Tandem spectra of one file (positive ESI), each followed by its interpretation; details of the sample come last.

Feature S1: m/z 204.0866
55.0547|45
60.0449|999 <C2H6NO+>
61.0288|53 <C2H5O2+>
68.0498|174 <C4H6N+>
69.0339|32 <C4H5O+>
73.0287|70 <C3H5O2+>
81.0700|42
83.0857|44
84.0445|245 <C4H6NO+>
85.0285|122 <C4H5O2+>
96.0444|756 <C5H6NO+>
97.0284|583 <C5H5O2+>
97.1012|79
98.0602|48 <C5H8NO+>
99.0439|59 <C5H7O2+>
107.0855|40
109.0283|37 <C6H5O2+>
110.0599|154 <C6H8NO+>
113.9637|36
114.0550|951 <C5H8NO2+>
122.0601|50 <C7H8NO+>
125.0961|94
126.0550|469 <C6H8NO2+>
127.0392|76 <C6H7O3+>
138.0550|250 <C7H8NO2+>
144.0654|89 <C6H10NO3+>
145.0495|65 <C6H9O4+>
150.0547|33 <C8H8NO2+>
156.0653|87 <C7H10NO3+>
168.0658|172 <C8H10NO3+>
186.0761|120 <C8H12NO4+>
204.0867|892 <C8H14NO5+ (precursor)>
-> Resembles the [M+H-H2O]+ spectrum of Glucosamine (NC1C(O)OC(CO)C(O)C1O, m/z 162.0761); the precursor differs by +C2H2O. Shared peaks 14, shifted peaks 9. That gives C8H14NO5+. Treat the relationship as a lead only. RT 3.5 min.

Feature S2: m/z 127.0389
69.0338|48 <C4H5O+>
81.0336|374 <C5H5O+>
84.9598|50
109.0284|999 <C6H5O2+>
110.0316|39
127.0390|136 <C6H7O3+ (precursor)>
-> The ion is C6H7O3+. (p = 1.00). RT 3.5 min.

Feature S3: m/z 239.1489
59.0496|52 <C3H7O+>
73.0287|119 <C3H5O2+>
89.0598|999 <C4H9O2+>
105.0335|87 <C7H5O+>
133.0860|372 <C6H13O3+>
151.0966|31
163.0754|83
177.1122|39
195.1228|87 <C8H19O5+>
239.1473|52 <C10H23O6+ (precursor)>
-> The ion is C10H23O6+. Possibly formed in the source. (p = 1.00). RT 3.6 min.

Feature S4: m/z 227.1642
55.0548|101 <C4H7+>
67.0546|695 <C5H7+>
69.0702|197 <C5H9+>
71.0495|164 <C4H7O+>
79.0544|248 <C6H7+>
81.0701|999 <C6H9+>
83.0857|272 <C6H11+>
85.0648|110 <C5H9O+>
91.0543|322 <C7H7+>
93.0700|696 <C7H9+>
95.0492|74 <C6H7O+>
95.0856|381 <C7H11+>
97.0649|195 <C6H9O+>
99.0440|108 <C5H7O2+>
99.0805|158 <C6H11O+>
105.0700|109 <C8H9+>
107.0856|390 <C8H11+>
109.1012|410 <C8H13+>
111.0806|161 <C7H11O+>
117.0700|160 <C9H9+>
121.1012|234 <C9H13+>
123.0805|179 <C8H11O+>
123.1169|92 <C9H15+>
125.0961|140 <C8H13O+>
127.1117|124 <C8H15O+>
131.0858|174 <C10H11+>
133.1013|347 <C10H13+>
135.0806|81
135.1169|359 <C10H15+>
149.1326|780 <C11H17+>
151.1118|221 <C10H15O+>
159.1170|409 <C12H15+>
177.1277|185 <C12H17O+>
191.1437|80 <C13H19O+>
195.1378|194 <C12H19O2+>
209.1539|127 <C13H21O2+>
-> Ion C13H23O3+, likely [M+H]+ of C13H22O3; structure open. (p = 0.77). RT 3.6 min.

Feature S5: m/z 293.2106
67.0546|317 <C5H7+>
69.0702|309 <C5H9+>
71.0495|270 <C4H7O+>
71.0858|344 <C5H11+>
79.0544|222 <C6H7+>
81.0700|538 <C6H9+>
83.0856|223 <C6H11+>
85.0650|249 <C5H9O+>
93.0699|565 <C7H9+>
95.0491|559 <C6H7O+>
95.0856|659 <C7H11+>
99.0440|264 <C5H7O2+>
99.0805|342 <C6H11O+>
105.0700|309 <C8H9+>
107.0856|638 <C8H11+>
109.0650|388 <C7H9O+>
109.1014|480 <C8H13+>
119.0855|446 <C9H11+>
121.1012|283 <C9H13+>
123.0805|826 <C8H11O+>
125.0960|372 <C8H13O+>
127.1118|385 <C8H15O+>
131.0852|289 <C10H11+>
133.1014|427 <C10H13+>
135.0805|288 <C9H11O+>
135.1169|306 <C10H15+>
137.0961|347 <C9H13O+>
145.1013|329 <C11H13+>
147.1171|295 <C11H15+>
149.0963|580 <C10H13O+>
151.1118|639 <C10H15O+>
159.1169|349 <C12H15+>
163.1115|333 <C11H15O+>
275.1649|258
275.2003|806 <C18H27O2+>
293.2103|999 <C18H29O3+ (precursor)>
-> The ion is best explained as C18H29O3+. RT 3.6 min.

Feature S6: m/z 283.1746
73.0287|106
81.0701|43
87.0441|57 <C4H7O2+>
89.0598|999 <C4H9O2+>
93.0700|37
95.0855|74
99.0440|43
107.0855|68
121.1015|30
125.0963|92
133.0860|418 <C6H13O3+>
177.1122|70 <C8H17O4+>
239.1489|110 <C10H23O6+>
254.2118|62
283.1757|45 <C12H27O7+ (precursor)>
-> Formula C12H26O7, ion [M+H]+. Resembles Hexaethylene glycol (OCCOCCOCCOCCOCCOCCO) but not peak for peak; possibly an isomer. RT 3.6 min.

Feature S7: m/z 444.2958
55.0548|35
59.0496|999 <C3H7O+>
67.0547|36
71.0494|58 <C4H7O+>
73.0287|404 <C3H5O2+>
81.0702|71 <C6H9+>
83.0494|42 <C5H7O+>
85.0650|37
89.0598|298 <C4H9O2+>
93.0699|162 <C7H9+>
95.0493|32
95.0855|61 <C7H11+>
97.0649|38
99.0440|119 <C5H7O2+>
99.0805|33
105.0698|46 <C8H9+>
107.0856|138 <C8H11+>
109.0647|50 <C7H9O+>
109.1014|50 <C8H13+>
111.0804|34
119.0859|39
121.1013|62 <C9H13+>
123.0807|63 <C8H11O+>
125.0960|103 <C8H13O+>
127.1114|37
133.0860|162 <C6H13O3+>
133.1012|97 <C10H13+>
135.0805|38
143.1069|34
145.1015|44 <C11H13+>
147.1169|54 <C11H15+>
149.0956|47 <C10H13O+>
151.1120|51 <C10H15O+>
161.0963|32
165.0908|40
165.1275|57 <C11H17O+>
-> Ion C23H42NO7+, likely [M+NH4]+ of C23H38O7; structure open. (p = 0.94). RT 3.6 min.

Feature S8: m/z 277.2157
55.0547|149 <C4H7+>
67.0546|156 <C5H7+>
69.0702|562 <C5H9+>
71.0494|147 <C4H7O+>
71.0858|121 <C5H11+>
79.0545|230 <C6H7+>
81.0701|564 <C6H9+>
83.0857|171 <C6H11+>
85.0649|141 <C5H9O+>
93.0699|524 <C7H9+>
95.0856|770 <C7H11+>
97.1010|145 <C7H13+>
99.0441|124 <C5H7O2+>
99.0801|182 <C6H11O+>
105.0698|156 <C8H9+>
107.0855|731 <C8H11+>
109.0650|222 <C7H9O+>
109.1012|352 <C8H13+>
111.1172|145 <C8H15+>
119.0856|309 <C9H11+>
121.1012|978 <C9H13+>
123.0805|387 <C8H11O+>
123.1169|118 <C9H15+>
125.0962|421 <C8H13O+>
133.1012|271 <C10H13+>
135.1168|410 <C10H15+>
137.1325|157 <C10H17+>
145.1013|168 <C11H13+>
147.1169|146 <C11H15+>
149.1326|415 <C11H17+>
159.1169|187 <C12H15+>
161.1322|143 <C12H17+>
177.1639|999 <C13H21+>
235.1693|117 <C15H23O2+>
259.2061|131 <C18H27O+>
277.2155|468 <C18H29O2+ (precursor)>
-> The ion is C18H29O2+. (p = 1.00). RT 3.6 min.

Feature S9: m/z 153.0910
55.0547|193 <C4H7+>
56.9653|192
67.0546|189 <C5H7+>
69.0700|148 <C5H9+>
70.9421|183
79.0544|672 <C6H7+>
81.0701|248 <C6H9+>
83.0493|160 <C5H7O+>
88.0042|491
88.0231|453
89.0020|706
89.0126|263
91.0543|177 <C7H7+>
93.0699|645 <C7H9+>
95.0491|381 <C6H7O+>
97.0095|286
97.0283|291 <C5H5O2+>
98.0074|240
98.0181|465
100.0136|172
101.0111|143
107.0855|999 <C8H11+>
109.0646|231 <C7H9O+>
109.1010|128 <C8H13+>
111.0440|510 <C6H7O2+>
111.0803|523 <C7H11O+>
111.9683|327
112.9667|130
117.9593|127
125.0597|285 <C7H9O2+>
125.0962|751 <C8H13O+>
129.9790|145
130.0167|154
135.0804|439 <C9H11O+>
135.1167|217
153.0910|696 <C9H13O2+ (precursor)>
-> The ion is C9H13O2+. Possibly formed in the source. (p = 1.00). RT 3.7 min.

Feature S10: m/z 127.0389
69.0338|44 <C4H5O+>
81.0336|358 <C5H5O+>
84.9597|52
109.0284|999 <C6H5O2+>
110.0316|38
127.0389|136 <C6H7O3+ (precursor)>
-> The ion is C6H7O3+. (p = 1.00). RT 3.7 min.

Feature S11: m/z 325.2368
55.0547|198 <C4H7+>
67.0545|163 <C5H7+>
69.0702|231 <C5H9+>
71.0858|231 <C5H11+>
81.0699|287 <C6H9+>
83.0855|215 <C6H11+>
87.0441|242 <C4H7O2+>
93.0698|457 <C7H9+>
95.0855|339 <C7H11+>
97.0647|163 <C6H9O+>
97.1011|157 <C7H13+>
99.0804|167 <C6H11O+>
107.0854|377 <C8H11+>
109.1011|241 <C8H13+>
111.0804|207 <C7H11O+>
119.0855|274 <C9H11+>
121.1012|235 <C9H13+>
123.0805|189 <C8H11O+>
125.0960|209 <C8H13O+>
127.1117|298 <C8H15O+>
133.1012|185 <C10H13+>
135.0804|377 <C9H11O+>
135.1167|179 <C10H15+>
137.0959|174 <C9H13O+>
145.1013|194 <C11H13+>
147.1169|385 <C11H15+>
153.0910|350 <C9H13O2+>
163.1115|214 <C11H15O+>
189.1275|193
191.1062|161
193.1223|999 <C12H17O2+>
207.1379|221 <C13H19O2+>
275.2003|192 <C18H27O2+>
289.1803|233
289.2164|372 <C19H29O2+>
307.2267|181 <C19H31O3+>
-> Ion C19H33O4+, likely [M+H]+ of C19H32O4; structure open. (p = 0.86). RT 3.7 min.

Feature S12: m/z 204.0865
55.0547|90
60.0448|983 <C2H6NO+>
61.0289|65 <C2H5O2+>
67.0546|45
68.0498|230 <C4H6N+>
69.0338|44 <C4H5O+>
73.0286|76 <C3H5O2+>
79.0543|41
81.0700|49
83.0856|57
84.0445|244 <C4H6NO+>
85.0285|134 <C4H5O2+>
96.0443|808 <C5H6NO+>
97.0284|582 <C5H5O2+>
97.1012|200
98.0599|45 <C5H8NO+>
99.0440|85 <C5H7O2+>
107.0855|91
110.0600|169 <C6H8NO+>
113.9635|104
114.0549|999 <C5H8NO2+>
117.0547|35
125.0961|247
126.0550|582 <C6H8NO2+>
127.0393|77 <C6H7O3+>
135.0805|56
138.0549|267 <C7H8NO2+>
144.0654|113 <C6H10NO3+>
145.0499|63 <C6H9O4+>
150.0548|46 <C8H8NO2+>
153.0912|46
156.0654|84 <C7H10NO3+>
168.0657|213 <C8H10NO3+>
186.0758|123 <C8H12NO4+>
204.0866|976 <C8H14NO5+ (precursor)>
-> Level 3: related to the [M+H-H2O]+ ion of Glucosamine, NC1C(O)OC(CO)C(O)C1O, with +C2H2O (+42.0106 Da). 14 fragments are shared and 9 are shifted. That gives C8H14NO5+. Treat the relationship as a lead only. RT 3.7 min.

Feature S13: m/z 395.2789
69.0337|131 <C4H5O+>
71.0494|170 <C4H7O+>
81.0699|178 <C6H9+>
85.0649|156 <C5H9O+>
87.0441|176 <C4H7O2+>
93.0698|198 <C7H9+>
95.0854|206 <C7H11+>
99.0440|270 <C5H7O2+>
99.0804|182 <C6H11O+>
105.0700|125 <C8H9+>
107.0855|285 <C8H11+>
109.0648|153 <C7H9O+>
109.1010|183 <C8H13+>
119.0856|124 <C9H11+>
121.1011|151 <C9H13+>
123.0806|204 <C8H11O+>
125.0961|999 <C8H13O+>
127.0753|159 <C7H11O2+>
127.1117|353 <C8H15O+>
133.1012|154 <C10H13+>
135.0803|140 <C9H11O+>
137.0962|114 <C9H13O+>
145.1015|114 <C11H13+>
147.1168|175 <C11H15+>
149.0965|159 <C10H13O+>
151.1116|176 <C10H15O+>
155.1066|240 <C9H15O2+>
163.1119|168 <C11H15O+>
165.1275|211 <C11H17O+>
189.1280|204 <C13H17O+>
193.1580|159 <C13H21O+>
207.1379|130 <C13H19O2+>
221.1535|198 <C14H21O2+>
281.1346|118
359.2587|171 <C23H35O3+>
377.2708|163 <C23H37O4+>
-> The ion is C23H39O5+. (p = 0.98). RT 3.7 min.

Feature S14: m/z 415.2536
73.0287|56
87.0442|58 <C4H7O2+>
89.0597|999 <C4H9O2+>
119.0855|51
133.0859|539 <C6H13O3+>
177.1122|111 <C8H17O4+>
-> Formula C18H38O10, ion [M+H]+. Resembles Nonaethylene glycol (C(CO)OCCOCCOCCOCCOCCOCCOCCOCCO) but not peak for peak; possibly an isomer. RT 3.7 min.

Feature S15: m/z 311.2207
57.0703|68 <C4H9+>
67.0546|88 <C5H7+>
69.0702|71 <C5H9+>
71.0494|180 <C4H7O+>
71.0858|114 <C5H11+>
73.0286|801 <C3H5O2+>
81.0700|146 <C6H9+>
85.1013|69 <C6H13+>
89.0597|999
93.0698|160 <C7H9+>
95.0855|172 <C7H11+>
99.0440|304 <C5H7O2+>
99.0805|143 <C6H11O+>
105.0697|63 <C8H9+>
107.0855|136 <C8H11+>
109.1011|155 <C8H13+>
111.0802|67 <C7H11O+>
113.0960|136 <C7H13O+>
119.0854|109 <C9H11+>
121.1012|112 <C9H13+>
123.0806|109 <C8H11O+>
125.0961|129 <C8H13O+>
127.1117|440 <C8H15O+>
133.0859|505
133.1006|83 <C10H13+>
137.0963|71 <C9H13O+>
147.1164|86 <C11H15+>
149.0960|65 <C10H13O+>
155.1066|417 <C9H15O2+>
165.1275|164 <C11H17O+>
177.1121|90
195.1741|70 <C13H23O+>
251.2007|76 <C16H27O2+>
275.2000|150 <C18H27O2+>
283.1747|76
293.2106|138 <C18H29O3+>
-> Best ion formula, uncertain: C18H31O4+. (p = 0.81). RT 3.7 min.

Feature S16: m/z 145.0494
53.0391|33
55.0183|81 <C3H3O+>
56.9653|32
57.0340|95 <C3H5O+>
59.0608|37
60.0448|57
61.0289|34
62.9295|100
69.0338|263 <C4H5O+>
71.0494|308 <C4H7O+>
72.0095|31
79.0181|41 <C5H3O+>
80.0160|61
81.0144|385
81.0336|154 <C5H5O+>
83.0127|36
84.9598|207
85.0285|429 <C4H5O2+>
85.0396|149
87.0077|49 <C3H3O3+>
89.0212|35
90.0196|187
97.0076|35
97.0284|435 <C5H5O2+>
99.0440|999 <C5H7O2+>
100.1120|36
102.9701|55
103.9555|62
109.0284|59 <C6H5O2+>
115.0389|58 <C5H7O3+>
121.9662|609
122.0192|399
127.0390|356 <C6H7O3+>
145.0496|369 <C6H9O4+ (precursor)>
-> The ion is C6H9O4+. (p = 1.00). RT 3.7 min.

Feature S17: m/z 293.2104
55.0548|238 <C4H7+>
67.0546|372 <C5H7+>
69.0702|375 <C5H9+>
71.0495|258 <C4H7O+>
71.0859|400 <C5H11+>
79.0545|228 <C6H7+>
81.0701|643 <C6H9+>
91.0543|219 <C7H7+>
93.0700|506 <C7H9+>
95.0492|525 <C6H7O+>
95.0856|556 <C7H11+>
99.0441|528 <C5H7O2+>
99.0805|598 <C6H11O+>
105.0702|299 <C8H9+>
107.0857|498 <C8H11+>
109.0649|275 <C7H9O+>
109.1011|314 <C8H13+>
119.0857|433 <C9H11+>
121.1011|412 <C9H13+>
123.0805|384 <C8H11O+>
125.0961|205 <C8H13O+>
131.0855|261 <C10H11+>
133.1013|429 <C10H13+>
135.0806|267 <C9H11O+>
135.1169|312 <C10H15+>
137.0961|597 <C9H13O+>
145.1011|199 <C11H13+>
147.1169|335 <C11H15+>
149.0963|291 <C10H13O+>
149.1327|300 <C11H17+>
151.1119|374 <C10H15O+>
159.1165|207 <C12H15+>
193.1225|467 <C12H17O2+>
257.1903|236 <C18H25O+>
275.2011|590 <C18H27O2+>
293.2112|999 <C18H29O3+ (precursor)>
-> The ion is C18H29O3+. (p = 1.00). RT 3.8 min.

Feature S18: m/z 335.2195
55.0548|20 <C4H7+>
69.0703|34 <C5H9+>
71.0859|79 <C5H11+>
81.0702|63 <C6H9+>
83.0857|19 <C6H11+>
85.0650|18 <C5H9O+>
93.0700|54 <C7H9+>
95.0856|97 <C7H11+>
97.0648|36 <C6H9O+>
97.1013|41 <C7H13+>
99.0804|63 <C6H11O+>
105.0335|40 <C7H5O+>
105.0699|43 <C8H9+>
107.0855|52 <C8H11+>
109.1013|39 <C8H13+>
119.0854|18 <C9H11+>
121.1014|33 <C9H13+>
123.0806|146 <C8H11O+>
125.0959|85 <C8H13O+>
133.1011|36 <C10H13+>
135.0804|42 <C9H11O+>
141.0908|18 <C8H13O2+>
147.1163|27 <C11H15+>
149.0594|62 <C9H9O2+>
151.0753|220 <C9H11O2+>
152.0790|31
153.0913|20 <C9H13O2+>
155.1066|72 <C9H15O2+>
183.1014|41 <C10H15O3+>
201.1120|33 <C10H17O4+>
203.1274|104 <C10H19O4+>
207.1379|18 <C13H19O2+>
219.1015|42
237.1117|67
317.2091|49 <C18H30NaO3+>
335.2188|999 <C18H32NaO4+ (precursor)>
-> Ion C18H32NaO4+, likely [M+Na]+ of C18H32O4; structure open. (p = 0.96). RT 3.8 min.

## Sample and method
Source given for the study: environmental samples
Acquired on: Q Exactive
Preparation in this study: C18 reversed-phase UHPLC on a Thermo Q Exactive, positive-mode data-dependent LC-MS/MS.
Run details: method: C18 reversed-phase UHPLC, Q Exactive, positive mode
Title: EMP 500 Metabolomics
MassIVE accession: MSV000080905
